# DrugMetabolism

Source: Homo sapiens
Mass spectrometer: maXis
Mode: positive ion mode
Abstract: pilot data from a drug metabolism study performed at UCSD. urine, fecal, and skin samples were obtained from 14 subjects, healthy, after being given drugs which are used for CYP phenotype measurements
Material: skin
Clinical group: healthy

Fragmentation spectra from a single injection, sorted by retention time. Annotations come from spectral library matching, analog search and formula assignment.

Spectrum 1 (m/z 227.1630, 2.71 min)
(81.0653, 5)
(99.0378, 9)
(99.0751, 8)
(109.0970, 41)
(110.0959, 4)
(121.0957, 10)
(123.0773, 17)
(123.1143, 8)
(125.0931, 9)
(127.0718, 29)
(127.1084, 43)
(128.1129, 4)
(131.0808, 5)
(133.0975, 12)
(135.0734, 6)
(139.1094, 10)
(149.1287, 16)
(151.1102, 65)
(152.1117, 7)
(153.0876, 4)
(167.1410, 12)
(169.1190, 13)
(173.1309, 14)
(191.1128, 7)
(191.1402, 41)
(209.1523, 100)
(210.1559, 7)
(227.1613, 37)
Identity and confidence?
Likely formula C13H22O3 ([M+H]+, ion C13H23O3+). (p = 0.95).
Peak formulas, by exact mass: 139.1094 = C9H15O+ loss of C4H8O2; 151.1102 = C10H15O+ loss of C3H8O2; 167.1410 = C11H19O+ loss of C2H4O2; 173.1309 = C13H17+ loss of 3 H2O; 191.1402 = C13H19O+ loss of 2 H2O; 209.1523 = C13H21O2+ loss of H2O; 227.1613 = C13H23O3+ (precursor)

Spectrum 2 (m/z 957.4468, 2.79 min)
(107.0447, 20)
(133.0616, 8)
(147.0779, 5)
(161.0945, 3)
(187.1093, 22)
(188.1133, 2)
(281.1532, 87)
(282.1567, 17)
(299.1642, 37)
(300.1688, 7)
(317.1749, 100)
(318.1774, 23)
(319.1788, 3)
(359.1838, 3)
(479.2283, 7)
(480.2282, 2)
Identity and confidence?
Ion formula C50H69O18+; adduct and structure open. (p = 0.94).
Chance of each structure for C25H34O9 [2M+H]+: OCC1OC(OC(CCc2ccc(O)cc2)CC(O)CCc2ccc(O)cc2)C(O)C(O)C1O, p=30%; none of these, p=70%
Peak formulas, by exact mass: 187.1093 = C13H15O+; 281.1532 = C19H21O2+; 299.1642 = C19H23O3+; 317.1749 = C19H25O4+

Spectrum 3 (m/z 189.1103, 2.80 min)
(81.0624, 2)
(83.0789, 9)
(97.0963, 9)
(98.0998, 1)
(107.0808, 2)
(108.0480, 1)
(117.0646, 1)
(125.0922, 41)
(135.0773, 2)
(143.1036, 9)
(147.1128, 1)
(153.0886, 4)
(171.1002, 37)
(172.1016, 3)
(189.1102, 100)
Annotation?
C9H16O4, seen as [M+H]+. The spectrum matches Azelaic acid, O=C(O)CCCCCCCC(=O)O (MSI level 2). Shorthand FA 9:1;O2. A positional isomer or stereoisomer could give the same spectrum. (Lipids and lipid-like molecules > Fatty Acyls).
Peak formulas, by exact mass: 153.0886 = C9H13O2+ loss of 2 H2O; 171.1002 = C9H15O3+ loss of H2O; 189.1102 = C9H17O4+ (precursor)

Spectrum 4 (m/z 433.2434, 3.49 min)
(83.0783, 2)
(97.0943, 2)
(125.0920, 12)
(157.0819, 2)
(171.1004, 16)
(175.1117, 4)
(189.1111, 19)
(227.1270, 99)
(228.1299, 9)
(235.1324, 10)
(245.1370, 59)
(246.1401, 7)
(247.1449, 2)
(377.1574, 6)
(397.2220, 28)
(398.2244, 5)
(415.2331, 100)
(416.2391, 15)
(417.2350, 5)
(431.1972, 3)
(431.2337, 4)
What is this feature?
Best ion formula, uncertain: C21H37O9+.
Peak formulas, by exact mass: 171.1004 = C9H15O3+; 175.1117 = C12H15O+; 189.1111 = C9H17O4+; 227.1270 = C12H19O4+; 235.1324 = C14H19O3+ loss of C7H18O6; 245.1370 = C12H21O5+ loss of C9H16O4; 397.2220 = C21H33O7+ loss of 2 H2O; 415.2331 = C21H35O8+ loss of H2O

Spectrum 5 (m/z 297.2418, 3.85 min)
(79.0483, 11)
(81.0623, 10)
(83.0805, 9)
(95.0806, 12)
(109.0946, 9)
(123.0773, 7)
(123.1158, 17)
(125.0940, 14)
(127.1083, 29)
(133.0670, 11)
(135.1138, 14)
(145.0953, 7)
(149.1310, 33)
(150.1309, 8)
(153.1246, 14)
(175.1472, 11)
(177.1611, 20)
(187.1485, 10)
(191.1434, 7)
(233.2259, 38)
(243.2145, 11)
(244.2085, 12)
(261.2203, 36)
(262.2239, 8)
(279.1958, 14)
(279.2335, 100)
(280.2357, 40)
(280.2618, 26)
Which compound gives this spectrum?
Ion formula C18H33O3+; adduct and structure open. (p = 0.99).
Peak formulas, by exact mass: 123.1158 = C9H15+ loss of C9H18O3; 125.0940 = C8H13O+ loss of C10H20O2; 149.1310 = C11H17+ loss of C7H16O3; 177.1611 = C13H21+ loss of C5H12O3; 233.2259 = C17H29+ loss of CH2O2 + H2O; 261.2203 = C18H29O+ loss of 2 H2O; 279.2335 = C18H31O2+ loss of H2O

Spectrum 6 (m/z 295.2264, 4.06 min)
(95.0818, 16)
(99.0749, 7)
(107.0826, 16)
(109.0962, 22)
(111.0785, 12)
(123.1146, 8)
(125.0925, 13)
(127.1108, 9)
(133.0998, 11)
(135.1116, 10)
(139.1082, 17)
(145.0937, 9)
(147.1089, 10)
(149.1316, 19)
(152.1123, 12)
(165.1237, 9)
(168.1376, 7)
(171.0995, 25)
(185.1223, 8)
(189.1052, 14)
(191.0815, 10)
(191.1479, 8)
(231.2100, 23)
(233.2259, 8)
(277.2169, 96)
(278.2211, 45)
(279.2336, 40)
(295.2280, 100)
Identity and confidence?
Ion formula C18H31O3+; adduct and structure open. (p = 0.96).
Peak formulas, by exact mass: 111.0785 = C7H11O+ loss of C11H20O2; 123.1146 = C9H15+ loss of C9H16O3; 127.1108 = C8H15O+ loss of C10H16O2; 133.0998 = C10H13+ loss of C8H18O3; 149.1316 = C11H17+ loss of C7H14O3; 171.0995 = C9H15O3+ loss of C9H16; 231.2100 = C17H27+ loss of CH2O2 + H2O; 233.2259 = C17H29+ loss of CH2O3; 277.2169 = C18H29O2+ loss of H2O; 295.2280 = C18H31O3+ (precursor)

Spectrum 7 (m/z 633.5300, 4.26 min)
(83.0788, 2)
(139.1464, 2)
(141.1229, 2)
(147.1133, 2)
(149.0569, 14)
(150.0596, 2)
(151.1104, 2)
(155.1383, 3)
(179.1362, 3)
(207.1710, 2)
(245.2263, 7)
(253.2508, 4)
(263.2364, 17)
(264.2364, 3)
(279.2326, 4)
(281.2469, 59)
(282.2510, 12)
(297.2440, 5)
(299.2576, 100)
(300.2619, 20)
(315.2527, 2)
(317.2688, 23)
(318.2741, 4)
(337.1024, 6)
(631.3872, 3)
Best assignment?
Ion formula C36H73O8+; adduct and structure open. Class: Fatty Acyls. (p = 1.00).
Peak formulas, by exact mass: 245.2263 = C18H29+; 253.2508 = C17H33O+; 263.2364 = C18H31O+; 279.2326 = C18H31O2+; 281.2469 = C18H33O2+; 297.2440 = C18H33O3+; 299.2576 = C18H35O3+; 317.2688 = C18H37O4+

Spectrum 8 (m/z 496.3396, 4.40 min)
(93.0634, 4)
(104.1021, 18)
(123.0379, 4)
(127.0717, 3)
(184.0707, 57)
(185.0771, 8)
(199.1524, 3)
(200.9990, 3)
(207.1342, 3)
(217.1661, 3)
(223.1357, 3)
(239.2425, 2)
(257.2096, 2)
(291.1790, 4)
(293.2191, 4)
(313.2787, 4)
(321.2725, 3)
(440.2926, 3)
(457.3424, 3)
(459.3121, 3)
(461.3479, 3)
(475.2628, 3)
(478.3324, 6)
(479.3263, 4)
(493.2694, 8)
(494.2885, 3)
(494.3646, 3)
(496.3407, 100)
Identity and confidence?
Ion formula C24H51NO7P+; adduct and structure open. Class: Glycerophospholipids. (p = 0.99).
Peak formulas, by exact mass: 184.0707 = C5H15NO4P+; 257.2096 = C15H29O3+; 496.3407 = C24H51NO7P+ (precursor)

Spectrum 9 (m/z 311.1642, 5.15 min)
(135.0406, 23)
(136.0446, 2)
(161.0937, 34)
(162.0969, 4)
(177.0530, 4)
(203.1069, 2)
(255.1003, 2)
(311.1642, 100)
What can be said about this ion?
Putatively Avobenzone (C20H22O3, [M+H]+): C(=O)(CC(=O)c1ccc(C(C)(C)C)cc1)c1ccc(OC)cc1. Class: Phenylpropanoids and polyketides / Linear 1,3-diarylpropanoids.
Peak formulas, by exact mass: 161.0937 = C11H13O+ (piece *C(=O)c1ccc(C(C)(C)C)cc1); 177.0530 = C10H9O3+ (piece *C(=O)CC(=O)c1ccc(OC)cc1); 203.1069 = C13H15O2+ (piece *C(=O)CC(=O)c1ccc(C(C)(C)C)cc1); 255.1003 = C16H15O3+ (piece *c1ccc(C(=O)CC(=O)c2ccc(OC)cc2)cc1); 311.1642 = C20H23O3+ (precursor)

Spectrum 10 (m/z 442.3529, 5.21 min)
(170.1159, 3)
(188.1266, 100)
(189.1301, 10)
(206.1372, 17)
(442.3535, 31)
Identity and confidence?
Likely formula C25H47NO5 ([M+H]+, ion C25H48NO5+). Class: Fatty Acyls. (p = 0.97).
Peak formulas, by exact mass: 188.1266 = C9H18NO3+; 206.1372 = C9H20NO4+; 442.3535 = C25H48NO5+ (precursor)

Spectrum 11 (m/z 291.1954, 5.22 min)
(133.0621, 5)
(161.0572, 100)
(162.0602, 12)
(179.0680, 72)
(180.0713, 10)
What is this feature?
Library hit: Octinoxate; C18H26O3; [M+H]+; CCCCC(CC)COC(=O)C=Cc1ccc(OC)cc1. Regioisomers cannot be ruled out by MS2. Class: Phenylpropanoids and polyketides / Cinnamic acids and derivatives.
Peak formulas, by exact mass: 179.0680 = C10H11O3+ (piece *OC(=O)C=Cc1ccc(OC)cc1)

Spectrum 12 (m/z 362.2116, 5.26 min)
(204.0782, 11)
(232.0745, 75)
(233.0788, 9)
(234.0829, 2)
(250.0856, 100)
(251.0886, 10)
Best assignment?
Neutral formula C24H27NO2 ([M+H]+); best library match Octocrylene, SMILES CCCCC(CC)COC(=O)C(C#N)=C(c1ccccc1)c1ccccc1. (Benzenoids > Benzene and substituted derivatives).
Peak formulas, by exact mass: 204.0782 = C15H10N+ (piece *C(C#N)=C(c1ccccc1)c1ccccc1); 232.0745 = C16H10NO+ (piece *C(=O)C(C#N)=C(c1ccccc1)c1ccccc1); 250.0856 = C16H12NO2+ (piece *OC(=O)C(C#N)=C(c1ccccc1)c1ccccc1)

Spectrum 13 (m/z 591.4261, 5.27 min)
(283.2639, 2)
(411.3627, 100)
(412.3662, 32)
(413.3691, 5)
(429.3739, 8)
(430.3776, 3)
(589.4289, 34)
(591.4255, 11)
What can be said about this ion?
Likely formula C35H58O7 ([M+H]+, ion C35H59O7+). (p = 0.95).
Chance of each structure for C35H58O7 [M+H]+: CCC(CCC(C)C1CCC2C3C(=O)C=C4CC(OC5OC(CO)C(O)C(O)C5O)CCC4(C)C3CCC12C)C(C)C, p=47%; none of these, p=53%
Peak formulas, by exact mass: 411.3627 = C29H47O+ loss of C6H12O6; 429.3739 = C29H49O2+ loss of C6H10O5; 591.4255 = C35H59O7+ (precursor)

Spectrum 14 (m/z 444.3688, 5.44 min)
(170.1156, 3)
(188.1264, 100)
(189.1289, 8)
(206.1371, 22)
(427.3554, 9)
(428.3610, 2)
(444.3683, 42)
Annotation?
Likely formula C25H49NO5 ([M+H]+, ion C25H50NO5+). Class: Fatty Acyls. (p = 0.99).
Chance of each structure for C25H49NO5 [M+H]+: CCCCCCCCCCCCCCCC(=O)OCCCNC(=O)C(O)C(C)(C)CO (in silico), p=21%; CCCCCCCCCCCCCCCC(=O)OCC(C)(C)C(O)C(=O)NCCCO, p=6%; none of these, p=73%
Peak formulas, by exact mass: 188.1264 = C9H18NO3+; 206.1371 = C9H20NO4+; 444.3683 = C25H50NO5+ (precursor)

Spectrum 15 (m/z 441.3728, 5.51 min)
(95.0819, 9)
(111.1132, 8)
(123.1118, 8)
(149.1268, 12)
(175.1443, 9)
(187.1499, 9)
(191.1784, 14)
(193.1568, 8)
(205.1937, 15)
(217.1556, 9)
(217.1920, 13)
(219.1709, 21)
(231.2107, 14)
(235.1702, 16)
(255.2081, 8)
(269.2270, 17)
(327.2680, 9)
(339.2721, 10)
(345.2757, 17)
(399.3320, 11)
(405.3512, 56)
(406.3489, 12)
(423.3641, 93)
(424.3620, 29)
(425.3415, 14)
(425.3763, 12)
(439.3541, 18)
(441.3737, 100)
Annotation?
Likely formula C30H48O2 ([M+H]+, ion C30H49O2+). (p = 0.97).
Peak formulas, by exact mass: 191.1784 = C14H23+; 193.1568 = C13H21O+; 205.1937 = C15H25+; 217.1556 = C15H21O+; 217.1920 = C16H25+; 231.2107 = C17H27+; 235.1702 = C15H23O2+; 255.2081 = C19H27+ loss of C11H22O2; 269.2270 = C20H29+ loss of C10H20O2; 327.2680 = C23H35O+ loss of C7H14O; 345.2757 = C23H37O2+ loss of C7H12; 405.3512 = C30H45+ loss of 2 H2O; 423.3641 = C30H47O+ loss of H2O; 425.3415 = C29H45O2+ loss of CH4; 441.3737 = C30H49O2+ (precursor)

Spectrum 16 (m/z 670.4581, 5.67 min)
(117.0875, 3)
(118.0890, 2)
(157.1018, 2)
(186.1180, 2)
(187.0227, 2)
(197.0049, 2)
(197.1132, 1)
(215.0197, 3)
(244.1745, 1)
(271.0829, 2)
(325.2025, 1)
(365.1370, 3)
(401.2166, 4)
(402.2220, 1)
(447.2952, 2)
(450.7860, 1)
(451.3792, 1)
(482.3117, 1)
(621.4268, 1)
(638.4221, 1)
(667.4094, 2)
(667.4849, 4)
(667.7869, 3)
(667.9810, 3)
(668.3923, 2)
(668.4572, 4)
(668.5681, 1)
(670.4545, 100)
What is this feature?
No confident match or formula.

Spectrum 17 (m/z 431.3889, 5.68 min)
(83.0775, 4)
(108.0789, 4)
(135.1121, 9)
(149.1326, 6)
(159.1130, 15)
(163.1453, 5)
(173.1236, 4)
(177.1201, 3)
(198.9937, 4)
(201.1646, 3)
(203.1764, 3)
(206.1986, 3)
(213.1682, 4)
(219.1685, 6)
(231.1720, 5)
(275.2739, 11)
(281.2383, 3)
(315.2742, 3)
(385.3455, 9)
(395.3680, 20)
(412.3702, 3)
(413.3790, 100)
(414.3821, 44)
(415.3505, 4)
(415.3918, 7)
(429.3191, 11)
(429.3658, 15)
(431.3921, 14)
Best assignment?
Ion formula C29H51O2+; adduct and structure open. (p = 0.95).
Peak formulas, by exact mass: 149.1326 = C11H17+; 231.1720 = C16H23O+; 275.2739 = C20H35+ loss of C9H16O2; 385.3455 = C27H45O+ loss of C2H6O; 395.3680 = C29H47+ loss of 2 H2O; 413.3790 = C29H49O+ loss of H2O

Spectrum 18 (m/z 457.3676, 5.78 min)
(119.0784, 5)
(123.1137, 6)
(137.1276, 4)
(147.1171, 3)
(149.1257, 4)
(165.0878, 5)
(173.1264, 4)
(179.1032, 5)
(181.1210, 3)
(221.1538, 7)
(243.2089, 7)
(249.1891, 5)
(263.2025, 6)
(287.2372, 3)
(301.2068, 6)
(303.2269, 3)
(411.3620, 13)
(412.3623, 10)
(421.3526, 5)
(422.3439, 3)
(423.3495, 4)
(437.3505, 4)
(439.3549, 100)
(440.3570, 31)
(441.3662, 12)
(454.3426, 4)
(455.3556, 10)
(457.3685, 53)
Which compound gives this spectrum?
Likely formula C30H48O3 ([M+H]+, ion C30H49O3+). (p = 0.90).
Peak formulas, by exact mass: 221.1538 = C14H21O2+; 243.2089 = C18H27+; 411.3620 = C29H47O+ loss of CH2O2; 439.3549 = C30H47O2+ loss of H2O; 457.3685 = C30H49O3+ (precursor)

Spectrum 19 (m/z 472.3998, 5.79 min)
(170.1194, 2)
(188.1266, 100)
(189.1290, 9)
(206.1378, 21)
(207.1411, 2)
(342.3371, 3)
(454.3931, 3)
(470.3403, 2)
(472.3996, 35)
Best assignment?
Likely formula C27H53NO5 ([M+H]+, ion C27H54NO5+). Class: Fatty Acyls. (p = 0.99).
Chance of each structure for C27H53NO5 [M+H]+: CCCCCCCCCCCCCCCCCC(=O)OCCCNC(=O)C(O)C(C)(C)CO (in silico), p=20%; none of these, p=80%
Peak formulas, by exact mass: 188.1266 = C9H18NO3+; 206.1378 = C9H20NO4+; 472.3996 = C27H54NO5+ (precursor)

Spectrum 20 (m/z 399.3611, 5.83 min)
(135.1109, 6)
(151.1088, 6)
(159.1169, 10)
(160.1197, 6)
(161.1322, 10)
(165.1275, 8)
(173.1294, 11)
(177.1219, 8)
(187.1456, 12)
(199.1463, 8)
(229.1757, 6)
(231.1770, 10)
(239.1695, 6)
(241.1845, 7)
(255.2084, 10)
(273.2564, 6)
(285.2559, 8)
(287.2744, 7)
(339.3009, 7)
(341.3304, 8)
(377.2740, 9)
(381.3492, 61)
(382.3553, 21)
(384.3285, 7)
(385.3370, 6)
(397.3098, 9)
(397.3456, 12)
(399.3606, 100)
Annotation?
Ion formula C28H47O+; adduct and structure open. Class: Steroids and steroid derivatives. (p = 0.92).
Chance of each structure for C28H46O [M+H]+: Dihydrotachysterol, CC1CCC(O)CC1=CC=C1CCCC2(C)C1CCC2C(C)C=CC(C)C(C)C, p=25%; ergosta-5,7-dien-3betabeta-ol, CC(C)C(C)CCC(C)C1CCC2C3=CC=C4CC(O)CCC4(C)C3CCC21C, p=19%; 19-methyl-9,10-seco-5,7,10(19)-cholestatrien-3-ol, CC=C1CCC(O)CC1=CC=C1CCCC2(C)C1CCC2C(C)CCCC(C)C, p=9%; C=C(CCC(C)C1CCC2C3CCC4CC(O)CCC45CC35CCC12C)C(C)C, p=6%; CC(C)CCCC(C)C1CCC2C3=CC4CC45CC(O)CCC5(C)C3CCC21C, p=3%; none of these, p=38%
Peak formulas, by exact mass: 159.1169 = C12H15+; 161.1322 = C12H17+; 165.1275 = C11H17O+; 187.1456 = C14H19+; 199.1463 = C15H19+; 255.2084 = C19H27+ loss of C9H20O; 273.2564 = C20H33+ loss of C8H14O; 285.2559 = C21H33+ loss of C7H14O; 287.2744 = C21H35+ loss of C7H12O; 339.3009 = C25H39+ loss of C3H8O; 381.3492 = C28H45+ loss of H2O; 399.3606 = C28H47O+ (precursor)

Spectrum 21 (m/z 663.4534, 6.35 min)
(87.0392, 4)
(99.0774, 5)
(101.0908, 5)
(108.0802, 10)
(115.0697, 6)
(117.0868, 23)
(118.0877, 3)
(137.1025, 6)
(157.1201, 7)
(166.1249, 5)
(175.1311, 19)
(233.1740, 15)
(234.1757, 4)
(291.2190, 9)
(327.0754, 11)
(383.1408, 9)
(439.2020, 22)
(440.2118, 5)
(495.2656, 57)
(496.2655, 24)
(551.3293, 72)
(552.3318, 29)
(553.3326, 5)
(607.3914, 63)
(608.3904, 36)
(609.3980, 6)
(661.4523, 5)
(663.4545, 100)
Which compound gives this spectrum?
[M+H]+ of C42H63O4P. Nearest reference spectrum Tris(2,4-di-tert-butylphenyl)phosphate, c1cc(C(C)(C)C)cc(C(C)(C)C)c1OP(=O)(Oc1ccc(C(C)(C)C)cc1C(C)(C)C)Oc1ccc(C(C)(C)C)cc1C(C)(C)C; the fit is partial, so an isomer is as likely. Compound class: Organic acids and derivatives / Organic phosphoric acids and derivatives.
Peak formulas, by exact mass: 327.0754 = C18H16O4P+; 383.1408 = C22H24O4P+; 439.2020 = C26H32O4P+; 495.2656 = C30H40O4P+ loss of C12H24; 551.3293 = C34H48O4P+ loss of C8H16; 607.3914 = C38H56O4P+ loss of C4H8

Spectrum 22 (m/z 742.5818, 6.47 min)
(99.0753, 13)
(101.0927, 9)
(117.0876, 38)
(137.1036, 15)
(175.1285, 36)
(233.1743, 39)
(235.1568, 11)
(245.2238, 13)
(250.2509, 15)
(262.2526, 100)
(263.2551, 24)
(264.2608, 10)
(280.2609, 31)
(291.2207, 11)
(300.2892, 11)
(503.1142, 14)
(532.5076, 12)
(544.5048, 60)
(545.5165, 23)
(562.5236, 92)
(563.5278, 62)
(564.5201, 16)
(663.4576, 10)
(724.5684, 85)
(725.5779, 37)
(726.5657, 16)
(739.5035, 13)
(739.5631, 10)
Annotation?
Likely formula C42H79NO9 ([M+H]+, ion C42H80NO9+). Class: Sphingolipids. (p = 0.95).
Peak formulas, by exact mass: 233.1743 = C12H25O4+; 245.2238 = C18H29+; 250.2509 = C17H32N+; 262.2526 = C18H32N+; 280.2609 = C18H34NO+; 300.2892 = C18H38NO2+; 532.5076 = C35H66NO2+; 544.5048 = C36H66NO2+ loss of C6H14O7; 545.5165 = C33H69O5+ loss of C9H11NO4; 724.5684 = C42H78NO8+ loss of H2O
